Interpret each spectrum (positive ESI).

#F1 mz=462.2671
79.0545 5 C6H7+
81.0701 6 C6H9+
93.0699 6 C7H9+
95.0855 8 C7H11+
105.0697 10 C8H9+
107.0858 7 C8H11+
119.0854 7 C9H11+
126.0218 100 C2H8NO3S+
131.0858 6 C10H11+
133.1014 15 C10H13+
145.1010 7 C11H13+
147.1166 7 C11H15+
157.1013 8 C12H13+
159.1165 24 C12H15+
161.1324 7 C12H17+
173.1312 5
183.1165 6 C14H15+
185.1326 7 C14H17+
189.1284 5
197.1330 6 C15H17+
199.1478 18 C15H19+
201.1631 9 C15H21+
208.0638 23 C7H14NO4S+
209.1320 47 C16H17+
211.1480 23 C16H19+
213.1638 17 C16H21+
225.1640 8 C17H21+
227.1434 42 C16H19O+
227.1790 17 C17H23+
241.1950 6 C18H25+
286.0038 5
295.2405 6
319.2413 57 C24H31+
337.2524 89 C24H33O+
338.2551 7
462.2669 69 precursor
Call: Tentative composition C26H40NO4S+. Observed at 4.1 min.

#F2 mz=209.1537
67.0545 11 C5H7+
71.0495 9 C4H7O+
76.9075 6
79.0544 34 C6H7+
81.0699 43 C6H9+
83.0492 6 C5H7O+
83.0854 6 C6H11+
84.9597 48
91.0544 13 C7H7+
93.0699 31 C7H9+
95.0854 28 C7H11+
97.0646 66 C6H9O+
102.9702 9
105.0695 10 C8H9+
107.0856 35 C8H11+
111.0804 15 C7H11O+ (loss of C6H10O)
112.9042 6
117.0697 8
117.9594 13
119.0858 7 C9H11+ (loss of C4H10O2)
121.1007 6 C9H13+ (loss of C4H8O2)
125.0960 34 C8H13O+ (loss of C5H8O)
131.0856 38 C10H11+ (loss of C3H10O2)
133.1011 100 C10H13+ (loss of C3H8O2)
135.0795 7
143.9969 11
145.1013 11 C11H13+ (loss of C2H8O2)
149.0594 10
149.1326 34 C11H17+ (loss of C2H4O2)
163.1485 10 C12H19+ (loss of CH2O2)
173.1325 77 C13H17+ (loss of 2 H2O)
191.1434 14 C13H19O+ (loss of H2O)
207.1471 8
209.1535 68
Call: The ion is C13H21O2+. Observed at 4.6 min.

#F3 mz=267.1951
67.0545 12 C5H7+
69.0701 11 C5H9+
71.0495 21 C4H7O+
79.0545 9 C6H7+
81.0699 43 C6H9+
83.0493 9 C5H7O+
83.0855 7 C6H11+
91.0544 8 C7H7+
93.0698 27 C7H9+
95.0493 63 C6H7O+
95.0856 32 C7H11+
97.0648 40 C6H9O+
107.0855 31 C8H11+
109.1010 11 C8H13+
119.0857 11 C9H11+
121.1012 23 C9H13+
123.1167 5 C9H15+
131.0848 6 C10H11+
133.1007 11 C10H13+
135.1167 6 C10H15+
171.1169 7 C13H15+ (loss of C3H12O3)
173.1328 8 C13H17+ (loss of C3H10O3)
207.1746 20 C14H23O+ (loss of C2H4O2)
220.8838 20
220.9063 22
249.1848 100 C16H25O2+ (loss of H2O)
250.1884 7
267.1955 79 precursor
Call: The ion is C16H27O3+. Observed at 5.1 min.

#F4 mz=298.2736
55.0548 26 C4H7+
57.0704 62 C4H9+
67.0545 44 C5H7+
69.0702 68 C5H9+
71.0859 57 C5H11+
81.0701 100 C6H9+
83.0857 72 C6H11+
85.1013 20 C6H13+
93.0700 18 C7H9+
95.0856 72 C7H11+
97.1011 80 C7H13+
107.0855 19 C8H11+
109.1014 56 C8H13+
111.1172 34 C8H15+
112.0992 8
119.0856 22 C9H11+
121.1012 24 C9H13+
123.1166 32 C9H15+
133.1010 25 C10H13+
135.1163 11 C10H15+
137.1322 20 C10H17+
141.1271 29 C9H17O+
147.1166 26 C11H15+
149.1326 12 C11H17+
151.1118 18 C10H15O+
155.1432 34 C10H19O+
161.1331 9 C12H17+
163.1479 9 C12H19+
165.1264 8
175.1478 9
235.2417 9 C17H31+ (loss of CH5NO2)
245.2265 25 C18H29+ (loss of 2 H2O + NH3)
253.2515 10
263.2357 35
281.2473 9 C18H33O2+ (loss of NH3)
298.2748 21 precursor
Call: The ion is C18H36NO2+. Observed at 5.4 min.

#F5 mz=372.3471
55.0547 41 C4H7+
57.0704 54 C4H9+
67.0546 30 C5H7+
68.8948 5
69.0702 68 C5H9+
71.0858 43 C5H11+
81.0699 52 C6H9+
83.0857 93 C6H11+
85.1014 12 C6H13+
95.0857 80 C7H11+
97.0650 7 C6H9O+
97.1012 100 C7H13+
107.0857 11 C8H11+
109.1013 30 C8H13+
111.1169 47 C8H15+
119.0854 11 C9H11+
121.1013 16 C9H13+
123.1166 28 C9H15+
125.1324 15 C9H17+
131.0743 7
133.1013 7 C10H13+
135.1168 13 C10H15+
137.1324 8 C10H17+
147.1162 11 C11H15+
149.1328 11 C11H17+
151.1115 9 C10H15O+
161.1323 14 C12H17+
175.1491 8 C13H19+
237.2225 10
283.2648 8
291.3090 8
301.2880 12 C22H37+ (loss of H9NO3)
319.2993 33 C22H39O+ (loss of 2 H2O + NH3)
335.0868 10
336.3251 9 C22H42NO+ (loss of 2 H2O)
355.3204 10 C22H43O3+ (loss of NH3)
Call: The ion is C22H46NO3+. Observed at 6.6 min.

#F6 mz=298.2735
55.0547 33 C4H7+
57.0704 79 C4H9+
67.0546 43 C5H7+
69.0702 75 C5H9+
71.0858 65 C5H11+
81.0701 100 C6H9+
83.0857 88 C6H11+
85.1013 25 C6H13+
93.0699 19 C7H9+
95.0856 100 C7H11+
97.0649 8 C6H9O+
97.1012 65 C7H13+
105.0699 13 C8H9+
107.0856 29 C8H11+
109.1013 54 C8H13+
111.0805 8 C7H11O+
111.1168 22 C8H15+
112.0994 23
119.0855 14 C9H11+
121.1013 24 C9H13+
123.1168 29 C9H15+
133.1014 29 C10H13+
135.1167 20 C10H15+
137.1326 18 C10H17+
141.1273 14 C9H17O+
147.1170 23 C11H15+
149.1326 14 C11H17+
155.1435 26 C10H19O+
161.1325 16 C12H17+
163.1482 16 C12H19+
175.1481 15
245.2263 44 C18H29+ (loss of 2 H2O + NH3)
253.2527 15 C17H33O+ (loss of CH3NO)
263.2368 30 C18H31O+ (loss of H2O + NH3)
281.2474 15 C18H33O2+ (loss of NH3)
298.2738 20 precursor
Call: The ion is C18H36NO2+. Observed at 6.6 min.

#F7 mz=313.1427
70.9421 2
84.9597 9
91.0542 100 C7H7+
122.0439 2
137.9025 3
149.0233 49 C8H5O3+
192.9115 8
210.9216 3
218.8688 3
220.9052 3
248.9009 18
258.8647 3
266.9111 14
272.0557 2
308.9042 2
Call: Benzyl butyl phthalate, CCCCOC(=O)c1ccccc1C(=O)OCc1ccccc1 or a close isomer (C19H20O4, [M+H]+). Class: Benzene and substituted derivatives. Observed at 6.7 min.
Possible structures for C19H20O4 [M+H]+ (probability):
Benzyl butyl phthalate, CCCCOC(=O)c1ccccc1C(=O)OCc1ccccc1 (91%)
something else (9%)

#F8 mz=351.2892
59.0300 5
67.0546 9 C5H7+
69.0704 9 C5H9+
81.0701 25 C6H9+
83.0857 9 C6H11+
95.0855 35 C7H11+
106.9112 6
109.1014 13 C8H13+
286.2811 9
305.9160 14
323.2931 7
351.2899 100 precursor
Call: The ion is C22H39O3+. Observed at 7.1 min.
Possible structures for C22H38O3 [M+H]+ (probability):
Tornabeatin A, CCCCCCC=CCCCCCCCC=C1CC(C)(CO)OC1=O (11%)
3-octadec-14-enyloxolane-2,5-dione, CCCC=CCCCCCCCCCCCCCC1CC(=O)OC1=O (3%)
something else (86%)

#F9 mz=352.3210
55.0548 6 C4H7+
57.0704 80 C4H9+
67.0546 32 C5H7+
69.0702 16 C5H9+
79.0545 4 C6H7+
81.0700 81 C6H9+
82.0736 3
83.0855 13 C6H11+
85.0649 3
93.0697 6 C7H9+
95.0855 100 C7H11+
96.0888 3
97.1011 5 C7H13+
99.1168 4
107.0852 5 C8H11+
109.1012 91 C8H13+
119.0852 3
121.1014 6 C9H13+
123.1168 65 C9H15+
123.9916 3
135.1169 7 C10H15+
137.1327 28 C10H17+
145.0134 3
151.1478 9 C11H19+
159.9867 3
165.1641 3
175.1483 3
231.8290 3
279.2298 3
311.8198 3
317.2841 4 C22H37O+ (loss of H2O + NH3)
335.1683 3
335.2946 89 C22H39O2+ (loss of NH3)
336.2985 4
352.3226 6 precursor
Call: Likely formula C22H38O2 ([M+NH4]+, ion C22H42NO2+). Class: Fatty Acyls. Observed at 7.3 min.

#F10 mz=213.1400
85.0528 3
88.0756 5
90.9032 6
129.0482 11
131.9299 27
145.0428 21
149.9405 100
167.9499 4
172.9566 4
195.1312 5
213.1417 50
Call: No confident match or formula. Observed at 9.4 min.

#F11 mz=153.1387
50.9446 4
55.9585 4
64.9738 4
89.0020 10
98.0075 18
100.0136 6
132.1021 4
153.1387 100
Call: Not annotated. Observed at 10.2 min.

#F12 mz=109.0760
68.0498 4 C4H6N+ (loss of C2H3N)
69.0451 6 C3H5N2+ (loss of C3H4)
80.0498 1 C5H6N+ (loss of CH3N)
87.0042 5
109.0760 100 precursor
Call: The ion is C6H9N2+. Observed at 11.7 min.

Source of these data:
Species: Rattus norvegicus
Mass spectrometer: Q Exactive
Preparation in this study: Plasma extracted with methanol-water (4:1); reverse-phase C18 LC-MS/MS, positive electrospray, Q Exactive.
Light cycle: circadian disruption
Time: day 60
Treatment: prebiotic diet
Extract: methanol-water (4:1)
Strain: Sprague-Dawley
Method: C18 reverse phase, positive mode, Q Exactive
Latitude and longitude as deposited: 40.10 N, 102.50 W
Material: blood plasma
Data set: ONR Primary - Rat - plasma
